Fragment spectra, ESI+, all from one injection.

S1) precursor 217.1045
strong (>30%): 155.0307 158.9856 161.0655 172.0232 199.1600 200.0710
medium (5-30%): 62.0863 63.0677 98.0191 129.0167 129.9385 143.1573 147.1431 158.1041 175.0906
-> No confident match or formula. It comes off at 3.4 min.

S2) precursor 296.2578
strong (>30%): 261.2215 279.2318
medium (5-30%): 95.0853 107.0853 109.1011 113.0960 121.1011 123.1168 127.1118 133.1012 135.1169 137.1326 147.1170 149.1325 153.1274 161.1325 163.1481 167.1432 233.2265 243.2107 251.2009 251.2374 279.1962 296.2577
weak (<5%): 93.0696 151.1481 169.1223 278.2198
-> The ion is C18H34NO2+. It comes off at 7.1 min.
Fragment ions: 296.2577: precursor; 279.2318: C18H31O2+ (NH3 lost); 261.2215: C18H29O+ (H2O + NH3 lost); 251.2374: C17H31O+ (CH3NO lost); 251.2009: C16H27O2+ (C2H7N lost); 243.2107: C18H27+ (2 H2O + NH3 lost); 233.2265: C17H29+ (CH5NO2 lost); 169.1223: C10H17O2+ (C8H17N lost); 167.1432: C11H19O+ (C7H15NO lost); 163.1481: C12H19+ (C6H15NO2 lost); 161.1325: C12H17+ (C6H17NO2 lost); 153.1274: C10H17O+ (C8H17NO lost); 151.1481: C11H19+ (C7H15NO2 lost); 149.1325: C11H17+ (C7H17NO2 lost); 147.1170: C11H15+ (C7H19NO2 lost); 137.1326: C10H17+ (C8H17NO2 lost); 135.1169: C10H15+ (C8H19NO2 lost); 133.1012: C10H13+ (C8H21NO2 lost); 127.1118: C8H15O+ (C10H19NO lost); 123.1168: C9H15+ (C9H19NO2 lost); 121.1011: C9H13+ (C9H21NO2 lost); 113.0960: C7H13O+ (C11H21NO lost); 109.1011: C8H13+ (C10H21NO2 lost); 107.0853: C8H11+ (C10H23NO2 lost); 95.0853: C7H11+; 93.0696: C7H9+

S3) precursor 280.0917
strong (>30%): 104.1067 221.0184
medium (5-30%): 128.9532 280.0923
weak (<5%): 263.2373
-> C8H20NO6P, seen as [M+Na]+; assigned to Glycero-3-phosphocholine, C[N+](C)(C)CCOP(=O)([O-])OCC(O)CO. Likely class: Glycerophospholipids. It comes off at 3.4 min.
Candidates for C8H20NO6P [M+Na]+, with the chance of each: Glycero-3-phosphocholine, C[N+](C)(C)CCOP(=O)([O-])OCC(O)CO: 0.95; not listed: 0.05
Fragment ions: 280.0923: precursor; 221.0184: C5H11NaO6P+ (*CCOP(=O)([O-])OCC(O)CO); 104.1067: C5H14NO+ choline

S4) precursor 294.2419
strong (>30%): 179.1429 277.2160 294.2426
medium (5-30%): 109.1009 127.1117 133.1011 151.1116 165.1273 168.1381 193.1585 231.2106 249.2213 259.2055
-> The ion is C18H32NO2+. It comes off at 8.4 min.
Fragment ions: 294.2426: precursor; 277.2160: C18H29O2+ (NH3 lost); 259.2055: C18H27O+ (H2O + NH3 lost); 249.2213: C17H29O+ (CH3NO lost); 231.2106: C17H27+ (CH5NO2 lost); 193.1585: C13H21O+ (C5H11NO lost); 179.1429: C12H19O+ (C6H13NO lost); 168.1381: C10H18NO+ (C8H14O lost); 165.1273: C11H17O+ (C7H15NO lost); 151.1116: C10H15O+ (C8H17NO lost); 133.1011: C10H13+ (C8H19NO2 lost); 127.1117: C8H15O+ (C10H17NO lost); 109.1009: C8H13+ (C10H19NO2 lost)

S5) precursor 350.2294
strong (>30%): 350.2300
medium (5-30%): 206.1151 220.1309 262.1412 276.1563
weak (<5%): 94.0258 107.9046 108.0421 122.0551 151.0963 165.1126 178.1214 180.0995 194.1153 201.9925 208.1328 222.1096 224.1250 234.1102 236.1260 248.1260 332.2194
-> C18H33NNaO4+; most likely C18H33NO4 as [M+Na]+. No structure assigned. It comes off at 8.1 min.
Fragment ions: 350.2300: precursor; 332.2194: C18H31NNaO3+ (H2O lost); 276.1563: C14H23NNaO3+ (C4H10O lost); 262.1412: C13H21NNaO3+ (C5H12O lost); 248.1260: C12H19NNaO3+ (C6H14O lost); 236.1260: C11H19NNaO3+ (C7H14O lost); 234.1102: C11H17NNaO3+ (C7H16O lost); 224.1250: C10H19NNaO3+ (C8H14O lost); 222.1096: C10H17NNaO3+ (C8H16O lost); 220.1309: C11H19NNaO2+ (C7H14O2 lost); 208.1328: C12H18NO2+ (C6H15NaO2 lost); 206.1151: C10H17NNaO2+ (C8H16O2 lost); 194.1153: C9H17NNaO2+ (C9H16O2 lost); 180.0995: C8H15NNaO2+ (C10H18O2 lost); 165.1126: C7H17O4+ (C11H16NNa lost); 151.0963: C6H15O4+ (C12H18NNa lost); 108.0421: C4H7NNaO+; 94.0258: C3H5NNaO+

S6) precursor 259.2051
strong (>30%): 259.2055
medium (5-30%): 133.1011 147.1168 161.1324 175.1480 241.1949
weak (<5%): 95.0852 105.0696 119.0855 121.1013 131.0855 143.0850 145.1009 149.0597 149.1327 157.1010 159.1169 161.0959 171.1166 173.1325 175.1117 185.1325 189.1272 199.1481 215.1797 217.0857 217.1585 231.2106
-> The ion is C18H27O+. It comes off at 8.5 min.
Fragment ions: 259.2055: precursor; 241.1949: C18H25+ (H2O lost); 231.2106: C17H27+ (CO lost); 217.1585: C15H21O+ (C3H6 lost); 215.1797: C16H23+ (C2H4O lost); 199.1481: C15H19+ (C3H8O lost); 189.1272: C13H17O+ (C5H10 lost); 185.1325: C14H17+ (C4H10O lost); 175.1480: C13H19+ (C5H8O lost); 175.1117: C12H15O+ (C6H12 lost); 173.1325: C13H17+ (C5H10O lost); 171.1166: C13H15+ (C5H12O lost); 161.1324: C12H17+ (C6H10O lost); 161.0959: C11H13O+ (C7H14 lost); 159.1169: C12H15+ (C6H12O lost); 157.1010: C12H13+ (C6H14O lost); 149.1327: C11H17+ (C7H10O lost); 147.1168: C11H15+ (C7H12O lost); 145.1009: C11H13+ (C7H14O lost); 143.0850: C11H11+ (C7H16O lost); 133.1011: C10H13+ (C8H14O lost); 131.0855: C10H11+ (C8H16O lost); 121.1013: C9H13+ (C9H14O lost); 119.0855: C9H11+ (C9H16O lost); 105.0696: C8H9+ (C10H18O lost); 95.0852: C7H11+ (C11H16O lost)

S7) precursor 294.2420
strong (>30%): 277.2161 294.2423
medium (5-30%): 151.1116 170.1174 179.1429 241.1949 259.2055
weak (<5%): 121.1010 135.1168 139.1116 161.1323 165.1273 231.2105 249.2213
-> The ion is C18H32NO2+. It comes off at 6.4 min.
Fragment ions: 294.2423: precursor; 277.2161: C18H29O2+ (NH3 lost); 259.2055: C18H27O+ (H2O + NH3 lost); 249.2213: C17H29O+ (CH3NO lost); 241.1949: C18H25+ (2 H2O + NH3 lost); 231.2105: C17H27+ (CH5NO2 lost); 179.1429: C12H19O+ (C6H13NO lost); 170.1174: C9H16NO2+ (C9H16 lost); 165.1273: C11H17O+ (C7H15NO lost); 161.1323: C12H17+ (C6H15NO2 lost); 151.1116: C10H15O+ (C8H17NO lost); 139.1116: C9H15O+ (C9H17NO lost); 135.1168: C10H15+ (C8H17NO2 lost); 121.1010: C9H13+ (C9H19NO2 lost)

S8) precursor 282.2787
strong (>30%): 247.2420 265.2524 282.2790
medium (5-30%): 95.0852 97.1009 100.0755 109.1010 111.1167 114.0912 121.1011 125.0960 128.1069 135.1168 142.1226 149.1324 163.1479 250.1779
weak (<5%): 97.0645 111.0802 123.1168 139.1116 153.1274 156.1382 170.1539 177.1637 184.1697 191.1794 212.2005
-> Lipid FA 18:1 amide (C18H35NO, [M+H]+), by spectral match. Double-bond position and branching are not determined. Compound class: fatty acid amide. It comes off at 4.5 min.
Fragment ions: 282.2790: precursor; 265.2524: C18H33O+ (NH3 lost); 247.2420: C18H31+ (H2O + NH3 lost); 212.2005: C13H26NO+ (C5H10 lost); 184.1697: C11H22NO+ (C7H14 lost); 170.1539: C10H20NO+ (C8H16 lost); 156.1382: C9H18NO+ (C9H18 lost); 153.1274: C10H17O+ (C8H19N lost); 149.1324: C11H17+ (C7H19NO lost); 142.1226: C8H16NO+ (C10H20 lost); 139.1116: C9H15O+ (C9H21N lost); 135.1168: C10H15+ (C8H21NO lost); 128.1069: C7H14NO+ (C11H22 lost); 125.0960: C8H13O+ (C10H23N lost); 123.1168: C9H15+ (C9H21NO lost); 121.1011: C9H13+ (C9H23NO lost); 114.0912: C6H12NO+ (C12H24 lost); 111.1167: C8H15+ (C10H21NO lost); 111.0802: C7H11O+ (C11H25N lost); 109.1010: C8H13+ (C10H23NO lost); 100.0755: C5H10NO+ (C13H26 lost); 97.1009: C7H13+ (C11H23NO lost); 97.0645: C6H9O+ (C12H27N lost); 95.0852: C7H11+ (C11H25NO lost)

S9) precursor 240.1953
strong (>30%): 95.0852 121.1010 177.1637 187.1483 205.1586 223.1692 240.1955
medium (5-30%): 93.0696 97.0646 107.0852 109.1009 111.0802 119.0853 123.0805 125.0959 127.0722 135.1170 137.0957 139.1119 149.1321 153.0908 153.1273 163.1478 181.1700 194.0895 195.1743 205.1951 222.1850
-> The ion is C14H26NO2+. It comes off at 7.2 min.
Fragment ions: 240.1955: precursor; 223.1692: C14H23O2+ (NH3 lost); 222.1850: C14H24NO+ (H2O lost); 205.1586: C14H21O+ (H2O + NH3 lost); 195.1743: C13H23O+ (CH3NO lost); 187.1483: C14H19+ (2 H2O + NH3 lost); 177.1637: C13H21+ (CH5NO2 lost); 163.1478: C12H19+ (C2H7NO2 lost); 153.1273: C10H17O+ (C4H9NO lost); 153.0908: C9H13O2+ (C5H13N lost); 149.1321: C11H17+ (C3H9NO2 lost); 139.1119: C9H15O+ (C5H11NO lost); 137.0957: C9H13O+ (C5H13NO lost); 135.1170: C10H15+ (C4H11NO2 lost); 125.0959: C8H13O+ (C6H13NO lost); 123.0805: C8H11O+ (C6H15NO lost); 121.1010: C9H13+ (C5H13NO2 lost); 119.0853: C9H11+ (C5H15NO2 lost); 111.0802: C7H11O+ (C7H15NO lost); 109.1009: C8H13+ (C6H13NO2 lost); 107.0852: C8H11+ (C6H15NO2 lost); 97.0646: C6H9O+ (C8H17NO lost); 95.0852: C7H11+ (C7H15NO2 lost); 93.0696: C7H9+ (C7H17NO2 lost)

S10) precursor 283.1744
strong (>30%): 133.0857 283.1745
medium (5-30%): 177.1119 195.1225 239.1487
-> The ion is C12H27O7+. Likely class: Organooxygen compounds. It comes off at 3.2 min.
Fragment ions: 283.1745: precursor; 239.1487: C10H23O6+ (C2H4O lost); 195.1225: C8H19O5+ (C4H8O2 lost); 177.1119: C8H17O4+ (C4H10O3 lost); 133.0857: C6H13O3+ (C6H14O4 lost)

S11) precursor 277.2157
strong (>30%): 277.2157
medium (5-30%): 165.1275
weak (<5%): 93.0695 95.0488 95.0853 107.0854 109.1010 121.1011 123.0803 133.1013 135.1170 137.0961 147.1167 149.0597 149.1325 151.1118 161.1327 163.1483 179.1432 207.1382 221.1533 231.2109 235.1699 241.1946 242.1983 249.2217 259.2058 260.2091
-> The ion is C18H29O2+. It comes off at 7.3 min.
Fragment ions: 277.2157: precursor; 259.2058: C18H27O+ (H2O lost); 249.2217: C17H29O+ (CO lost); 241.1946: C18H25+ (2 H2O lost); 235.1699: C15H23O2+ (C3H6 lost); 231.2109: C17H27+ (CH2O2 lost); 221.1533: C14H21O2+ (C4H8 lost); 207.1382: C13H19O2+ (C5H10 lost); 179.1432: C12H19O+ (C6H10O lost); 165.1275: C11H17O+ (C7H12O lost); 163.1483: C12H19+ (C6H10O2 lost); 161.1327: C12H17+ (C6H12O2 lost); 151.1118: C10H15O+ (C8H14O lost); 149.1325: C11H17+ (C7H12O2 lost); 149.0597: C9H9O2+ (C9H20 lost); 147.1167: C11H15+ (C7H14O2 lost); 137.0961: C9H13O+ (C9H16O lost); 135.1170: C10H15+ (C8H14O2 lost); 133.1013: C10H13+ (C8H16O2 lost); 123.0803: C8H11O+ (C10H18O lost); 121.1011: C9H13+ (C9H16O2 lost); 109.1010: C8H13+ (C10H16O2 lost); 107.0854: C8H11+ (C10H18O2 lost); 95.0853: C7H11+ (C11H18O2 lost); 95.0488: C6H7O+ (C12H22O lost); 93.0695: C7H9+ (C11H20O2 lost)

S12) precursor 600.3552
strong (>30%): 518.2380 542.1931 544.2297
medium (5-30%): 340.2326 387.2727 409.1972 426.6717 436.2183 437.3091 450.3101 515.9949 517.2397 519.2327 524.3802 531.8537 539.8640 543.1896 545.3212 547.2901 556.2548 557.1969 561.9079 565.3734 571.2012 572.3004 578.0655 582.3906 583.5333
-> No confident match or formula. It comes off at 3.3 min.

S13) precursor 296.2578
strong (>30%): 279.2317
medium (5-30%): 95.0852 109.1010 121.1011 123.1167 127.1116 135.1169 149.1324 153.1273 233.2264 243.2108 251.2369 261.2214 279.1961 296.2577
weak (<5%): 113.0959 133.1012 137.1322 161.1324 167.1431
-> The ion is C18H34NO2+. It comes off at 6.1 min.
Fragment ions: 296.2577: precursor; 279.2317: C18H31O2+ (NH3 lost); 261.2214: C18H29O+ (H2O + NH3 lost); 251.2369: C17H31O+ (CH3NO lost); 243.2108: C18H27+ (2 H2O + NH3 lost); 233.2264: C17H29+ (CH5NO2 lost); 167.1431: C11H19O+ (C7H15NO lost); 161.1324: C12H17+ (C6H17NO2 lost); 153.1273: C10H17O+ (C8H17NO lost); 149.1324: C11H17+ (C7H17NO2 lost); 137.1322: C10H17+ (C8H17NO2 lost); 135.1169: C10H15+ (C8H19NO2 lost); 133.1012: C10H13+ (C8H21NO2 lost); 127.1116: C8H15O+ (C10H19NO lost); 123.1167: C9H15+ (C9H19NO2 lost); 121.1011: C9H13+ (C9H21NO2 lost); 113.0959: C7H13O+ (C11H21NO lost); 109.1010: C8H13+ (C10H21NO2 lost); 95.0852: C7H11+

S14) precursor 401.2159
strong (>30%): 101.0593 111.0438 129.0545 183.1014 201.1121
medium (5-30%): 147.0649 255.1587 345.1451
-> The ion is C20H33O8+. Likely class: Carboxylic acids and derivatives. It comes off at 7.2 min.
Fragment ions: 255.1587: C14H23O4+ (C6H10O4 lost); 201.1121: C10H17O4+; 183.1014: C10H15O3+; 147.0649: C6H11O4+; 129.0545: C6H9O3+; 111.0438: C6H7O2+; 101.0593: C5H9O2+

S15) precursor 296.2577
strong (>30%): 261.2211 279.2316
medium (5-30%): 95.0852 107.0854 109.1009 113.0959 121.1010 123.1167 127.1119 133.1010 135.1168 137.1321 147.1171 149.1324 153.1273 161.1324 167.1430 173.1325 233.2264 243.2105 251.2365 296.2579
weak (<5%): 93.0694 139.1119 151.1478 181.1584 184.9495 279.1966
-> The ion is C18H34NO2+. It comes off at 5.1 min.
Fragment ions: 296.2579: precursor; 279.2316: C18H31O2+ (NH3 lost); 261.2211: C18H29O+ (H2O + NH3 lost); 251.2365: C17H31O+ (CH3NO lost); 243.2105: C18H27+ (2 H2O + NH3 lost); 233.2264: C17H29+ (CH5NO2 lost); 181.1584: C12H21O+ (C6H13NO lost); 167.1430: C11H19O+ (C7H15NO lost); 161.1324: C12H17+ (C6H17NO2 lost); 153.1273: C10H17O+ (C8H17NO lost); 151.1478: C11H19+ (C7H15NO2 lost); 149.1324: C11H17+ (C7H17NO2 lost); 147.1171: C11H15+ (C7H19NO2 lost); 139.1119: C9H15O+ (C9H19NO lost); 137.1321: C10H17+ (C8H17NO2 lost); 135.1168: C10H15+ (C8H19NO2 lost); 133.1010: C10H13+ (C8H21NO2 lost); 127.1119: C8H15O+ (C10H19NO lost); 123.1167: C9H15+ (C9H19NO2 lost); 121.1010: C9H13+ (C9H21NO2 lost); 113.0959: C7H13O+ (C11H21NO lost); 109.1009: C8H13+ (C10H21NO2 lost); 107.0854: C8H11+ (C10H23NO2 lost); 95.0852: C7H11+; 93.0694: C7H9+

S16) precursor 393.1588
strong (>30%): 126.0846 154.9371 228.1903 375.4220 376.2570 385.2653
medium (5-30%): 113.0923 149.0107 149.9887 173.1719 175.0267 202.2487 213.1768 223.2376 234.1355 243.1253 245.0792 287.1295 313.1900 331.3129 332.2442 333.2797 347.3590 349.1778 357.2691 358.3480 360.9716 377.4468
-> No annotation. It comes off at 3.9 min.

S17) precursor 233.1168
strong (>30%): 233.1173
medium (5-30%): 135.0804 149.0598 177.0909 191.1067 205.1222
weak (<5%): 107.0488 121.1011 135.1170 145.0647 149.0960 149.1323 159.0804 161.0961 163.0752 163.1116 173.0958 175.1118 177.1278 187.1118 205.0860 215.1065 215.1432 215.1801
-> The ion is C14H17O3+. It comes off at 7.8 min.
Fragment ions: 233.1173: precursor; 215.1065: C14H15O2+ (H2O lost); 205.1222: C13H17O2+ (CO lost); 205.0860: C12H13O3+ (C2H4 lost); 191.1067: C12H15O2+ (C2H2O lost); 187.1118: C13H15O+ (CH2O2 lost); 177.1278: C12H17O+ (C2O2 lost); 177.0909: C11H13O2+ (C3H4O lost); 175.1118: C12H15O+ (C2H2O2 lost); 173.0958: C12H13O+ (C2H4O2 lost); 163.1116: C11H15O+ (C3H2O2 lost); 163.0752: C10H11O2+ (C4H6O lost); 161.0961: C11H13O+ (C3H4O2 lost); 159.0804: C11H11O+ (C3H6O2 lost); 149.1323: C11H17+ (C3O3 lost); 149.0960: C10H13O+ (C4H4O2 lost); 149.0598: C9H9O2+ (C5H8O lost); 145.0647: C10H9O+ (C4H8O2 lost); 135.1170: C10H15+ (C4H2O3 lost); 135.0804: C9H11O+ (C5H6O2 lost); 121.1011: C9H13+ (C5H4O3 lost); 107.0488: C7H7O+ (C7H10O2 lost)

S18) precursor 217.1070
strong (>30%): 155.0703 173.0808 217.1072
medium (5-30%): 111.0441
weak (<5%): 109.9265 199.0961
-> Ion C10H17O5+; neutral C10H16O5, RDBE 3; structure open. It comes off at 2.3 min.
Fragment ions: 217.1072: precursor; 199.0961: C10H15O4+ (H2O lost); 173.0808: C8H13O4+ (C2H4O lost); 155.0703: C8H11O3+ (C2H6O2 lost); 111.0441: C6H7O2+ (C4H10O3 lost)

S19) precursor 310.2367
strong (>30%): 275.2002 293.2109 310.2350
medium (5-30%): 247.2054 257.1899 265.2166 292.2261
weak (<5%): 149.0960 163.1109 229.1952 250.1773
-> Not annotated. It comes off at 6.9 min.

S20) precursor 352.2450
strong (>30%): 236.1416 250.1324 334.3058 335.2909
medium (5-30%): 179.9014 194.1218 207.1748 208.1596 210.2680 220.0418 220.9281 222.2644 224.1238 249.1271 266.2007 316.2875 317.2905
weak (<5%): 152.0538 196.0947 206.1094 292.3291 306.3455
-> No annotation. It comes off at 7.8 min.

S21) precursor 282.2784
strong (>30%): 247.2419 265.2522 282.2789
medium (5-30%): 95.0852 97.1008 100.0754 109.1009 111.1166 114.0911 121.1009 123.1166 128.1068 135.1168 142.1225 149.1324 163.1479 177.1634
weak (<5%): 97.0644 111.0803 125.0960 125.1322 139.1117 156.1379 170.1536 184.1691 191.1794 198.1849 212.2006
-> [M+H]+ of FA 18:1 amide, C18H35NO; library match, given at the level the spectrum supports. The chain is known only by its carbons and double bonds. (fatty acid amide). It comes off at 6.7 min.
Fragment ions: 282.2789: precursor; 265.2522: C18H33O+ (NH3 lost); 247.2419: C18H31+ (H2O + NH3 lost); 212.2006: C13H26NO+ (C5H10 lost); 198.1849: C12H24NO+ (C6H12 lost); 184.1691: C11H22NO+ (C7H14 lost); 170.1536: C10H20NO+ (C8H16 lost); 156.1379: C9H18NO+ (C9H18 lost); 149.1324: C11H17+ (C7H19NO lost); 142.1225: C8H16NO+ (C10H20 lost); 139.1117: C9H15O+ (C9H21N lost); 135.1168: C10H15+ (C8H21NO lost); 128.1068: C7H14NO+ (C11H22 lost); 125.1322: C9H17+ (C9H19NO lost); 125.0960: C8H13O+ (C10H23N lost); 123.1166: C9H15+ (C9H21NO lost); 121.1009: C9H13+ (C9H23NO lost); 114.0911: C6H12NO+ (C12H24 lost); 111.1166: C8H15+ (C10H21NO lost); 111.0803: C7H11O+ (C11H25N lost); 109.1009: C8H13+ (C10H23NO lost); 100.0754: C5H10NO+ (C13H26 lost); 97.1008: C7H13+ (C11H23NO lost); 97.0644: C6H9O+ (C12H27N lost); 95.0852: C7H11+ (C11H25NO lost)

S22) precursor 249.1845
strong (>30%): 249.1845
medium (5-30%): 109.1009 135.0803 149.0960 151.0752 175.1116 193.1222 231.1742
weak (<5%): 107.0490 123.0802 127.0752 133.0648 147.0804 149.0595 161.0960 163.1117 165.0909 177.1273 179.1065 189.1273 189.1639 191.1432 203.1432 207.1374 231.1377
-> The ion is C16H25O2+. It comes off at 8.6 min.
Fragment ions: 249.1845: precursor; 231.1742: C16H23O+ (H2O lost); 207.1374: C13H19O2+ (C3H6 lost); 203.1432: C14H19O+ (C2H6O lost); 193.1222: C12H17O2+ (C4H8 lost); 191.1432: C13H19O+ (C3H6O lost); 189.1639: C14H21+ (C2H4O2 lost); 189.1273: C13H17O+ (C3H8O lost); 179.1065: C11H15O2+ (C5H10 lost); 177.1273: C12H17O+ (C4H8O lost); 175.1116: C12H15O+ (C4H10O lost); 165.0909: C10H13O2+ (C6H12 lost); 163.1117: C11H15O+ (C5H10O lost); 161.0960: C11H13O+ (C5H12O lost); 151.0752: C9H11O2+ (C7H14 lost); 149.0960: C10H13O+ (C6H12O lost); 149.0595: C9H9O2+ (C7H16 lost); 147.0804: C10H11O+ (C6H14O lost); 135.0803: C9H11O+ (C7H14O lost); 133.0648: C9H9O+ (C7H16O lost); 127.0752: C7H11O2+ (C9H14 lost); 123.0802: C8H11O+ (C8H14O lost); 109.1009: C8H13+ (C8H12O2 lost); 107.0490: C7H7O+ (C9H18O lost)

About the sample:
Sample origin: Homo sapiens
Instrument: LTQ Orbitrap Velos
Preparation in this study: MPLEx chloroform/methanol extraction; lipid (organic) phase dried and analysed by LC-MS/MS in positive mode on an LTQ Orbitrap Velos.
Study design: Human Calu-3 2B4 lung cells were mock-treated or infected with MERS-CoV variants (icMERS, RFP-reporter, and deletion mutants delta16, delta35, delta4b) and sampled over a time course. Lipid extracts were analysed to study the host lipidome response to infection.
Time: 3 hours
Treatment: mock infection
Material: Calu-3 2B4 cells
Method: lipidomics, positive mode
Project: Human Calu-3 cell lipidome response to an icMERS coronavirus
Keywords: omics, lipidomics, MERS-CoV, CoronaMassKB
